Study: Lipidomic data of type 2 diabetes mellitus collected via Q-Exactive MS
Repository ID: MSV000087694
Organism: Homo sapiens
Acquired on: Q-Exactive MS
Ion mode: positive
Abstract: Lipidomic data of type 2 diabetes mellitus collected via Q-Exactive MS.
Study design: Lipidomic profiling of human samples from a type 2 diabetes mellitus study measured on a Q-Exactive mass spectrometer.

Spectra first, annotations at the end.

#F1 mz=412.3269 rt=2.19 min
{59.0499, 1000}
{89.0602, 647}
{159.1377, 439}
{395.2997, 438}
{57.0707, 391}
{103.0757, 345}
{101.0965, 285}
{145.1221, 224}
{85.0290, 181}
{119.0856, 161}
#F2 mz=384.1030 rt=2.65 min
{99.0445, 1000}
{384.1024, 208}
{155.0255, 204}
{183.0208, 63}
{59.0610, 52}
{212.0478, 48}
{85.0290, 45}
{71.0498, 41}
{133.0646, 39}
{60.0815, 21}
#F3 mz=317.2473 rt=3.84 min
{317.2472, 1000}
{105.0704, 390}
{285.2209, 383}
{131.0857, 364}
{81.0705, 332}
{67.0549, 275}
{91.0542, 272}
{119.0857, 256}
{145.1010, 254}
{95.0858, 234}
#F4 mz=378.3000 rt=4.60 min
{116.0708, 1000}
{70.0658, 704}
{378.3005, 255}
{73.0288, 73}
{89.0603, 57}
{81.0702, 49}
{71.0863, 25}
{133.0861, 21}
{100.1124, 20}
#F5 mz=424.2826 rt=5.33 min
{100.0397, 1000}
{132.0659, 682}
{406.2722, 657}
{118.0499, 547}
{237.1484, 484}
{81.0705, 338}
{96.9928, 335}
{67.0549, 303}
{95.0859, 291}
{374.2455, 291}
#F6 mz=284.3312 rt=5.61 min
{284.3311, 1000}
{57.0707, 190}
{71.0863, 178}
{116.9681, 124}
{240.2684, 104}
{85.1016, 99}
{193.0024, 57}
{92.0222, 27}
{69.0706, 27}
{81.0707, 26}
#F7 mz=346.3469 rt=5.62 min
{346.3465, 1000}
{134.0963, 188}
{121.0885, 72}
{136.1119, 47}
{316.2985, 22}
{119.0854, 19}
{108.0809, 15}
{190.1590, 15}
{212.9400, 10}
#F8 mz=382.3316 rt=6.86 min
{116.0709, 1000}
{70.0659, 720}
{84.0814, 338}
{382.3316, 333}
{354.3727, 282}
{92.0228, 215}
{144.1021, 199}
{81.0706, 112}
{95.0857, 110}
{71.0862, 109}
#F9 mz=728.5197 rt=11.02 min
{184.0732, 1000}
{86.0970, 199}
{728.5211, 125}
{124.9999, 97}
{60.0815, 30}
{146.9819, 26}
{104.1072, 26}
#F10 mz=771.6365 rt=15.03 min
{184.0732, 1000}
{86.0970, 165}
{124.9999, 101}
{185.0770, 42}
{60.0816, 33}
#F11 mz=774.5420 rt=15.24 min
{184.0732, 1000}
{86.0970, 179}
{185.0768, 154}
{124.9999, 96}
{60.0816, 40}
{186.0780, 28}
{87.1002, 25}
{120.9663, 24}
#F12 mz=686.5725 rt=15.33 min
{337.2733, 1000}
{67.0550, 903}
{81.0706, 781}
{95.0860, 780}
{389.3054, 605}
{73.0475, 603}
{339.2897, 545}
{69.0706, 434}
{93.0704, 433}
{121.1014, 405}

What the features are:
F1 (412.3269): Ion C20H46NO7+, likely [M+NH4]+ of C20H42O7; structure open. Estimated probability 0.94.
Peak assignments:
- 159.1377 C9H19O2+
- 145.1221 C8H17O2+
- 119.0856 C9H11+
- 103.0757 C5H11O2+
- 101.0965 C6H13O+
- 89.0602 C4H9O2+
- 85.0290 C4H5O2+
- 59.0499 C3H7O+
- 57.0707 C4H9+
F2 (384.1030): Composition C18H23ClNO4S+; not identified further. Class: Carboxylic acids and derivatives. Estimated probability 0.99.
Peak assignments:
- 384.1024 C18H23ClNO4S+ (precursor)
- 212.0478 C10H11ClNO2+
- 183.0208 C9H8ClO2+
- 155.0255 C8H8ClO+
- 99.0445 C5H7O2+
- 85.0290 C4H5O2+
- 71.0498 C4H7O+
F3 (317.2473): Composition C21H33O2+; not identified further. Estimated probability 1.00.
Peak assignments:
- 317.2472 C21H33O2+ (precursor)
- 145.1010 C11H13+
- 131.0857 C10H11+
- 119.0857 C9H11+
- 105.0704 C8H9+
- 95.0858 C7H11+
- 91.0542 C7H7+
- 81.0705 C6H9+
- 67.0549 C5H7+
F4 (378.3000): Composition C23H40NO3+; not identified further.
Peak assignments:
- 378.3005 C23H40NO3+ (precursor)
- 116.0708 C5H10NO2+
- 81.0702 C6H9+
- 73.0288 C3H5O2+
- 70.0658 C4H8N+
F5 (424.2826): Formula C20H42NO6P ([M+H]+), rings plus double bonds: 1. No structure assigned.
Peak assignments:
- 406.2722 C20H41NO5P+
- 132.0659 C5H10NO3+
- 118.0499 C4H8NO3+
- 100.0397 C4H6NO2+
- 96.9928 C4HO3+
- 95.0859 C7H11+
- 81.0705 C6H9+
- 67.0549 C5H7+
F6 (284.3312): Composition C19H42N+; not identified further.
Peak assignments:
- 284.3311 C19H42N+ (precursor)
- 85.1016 C6H13+
- 71.0863 C5H11+
- 69.0706 C5H9+
- 57.0707 C4H9+
F7 (346.3469): Composition C24H44N+; not identified further.
Peak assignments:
- 346.3465 C24H44N+ (precursor)
- 190.1590 C13H20N+
- 136.1119 C9H14N+
- 134.0963 C9H12N+
- 121.0885 C8H11N+•
- 119.0854 C9H11+
- 108.0809 C7H10N+
F8 (382.3316): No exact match. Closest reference: 3-hydroxyhexadecanoyl proline, CCCCCCCCCCCCCC(O)CC(=O)N1CCCC1C(=O)O ([M+H-H2O]+ 352.2846), shifted by +30.0470 (+C2H6). Ion formula C23H44NO3+. The formula is firmer than the structure.
Peak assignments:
- 382.3316 C23H44NO3+ (precursor)
- 144.1021 C7H14NO2+
- 116.0709 C5H10NO2+
- 95.0857 C7H11+
- 81.0706 C6H9+
- 71.0862 C5H11+
- 70.0659 C4H8N+
F9 (728.5197): Ion C40H75NO8P+, likely [M+H]+ of C40H74NO8P; structure open. Class: Glycerophospholipids. Estimated probability 0.94.
Peak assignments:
- 728.5211 C40H75NO8P+ (precursor)
- 184.0732 C5H15NO4P+
- 124.9999 C2H6O4P+
- 86.0970 C5H12N+
F10 (771.6365): Fragments are those of a sphingomyelin. Mass fits SM 39:2;O2, C44H87N2O6P, as [M+H]+.
Peak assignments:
- 184.0732 C5H15NO4P+
- 124.9999 C2H6O4P+
- 86.0970 C5H12N+
F11 (774.5420): Composition C43H78NNaO7P+; not identified further. Another ion of the same compound would help confirm this. Estimated probability 0.92.
Peak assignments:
- 86.0970 C5H12N+
F12 (686.5725): diacylglycerol; DG 40:6; C43H72O5; [M+NH4]+. Sum composition; the individual chains are not resolved.
Peak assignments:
- 389.3054 C25H41O3+
- 339.2897 C21H39O3+
- 121.1014 C9H13+
- 95.0860 C7H11+
- 93.0704 C7H9+
- 81.0706 C6H9+
- 69.0706 C5H9+
- 67.0550 C5H7+
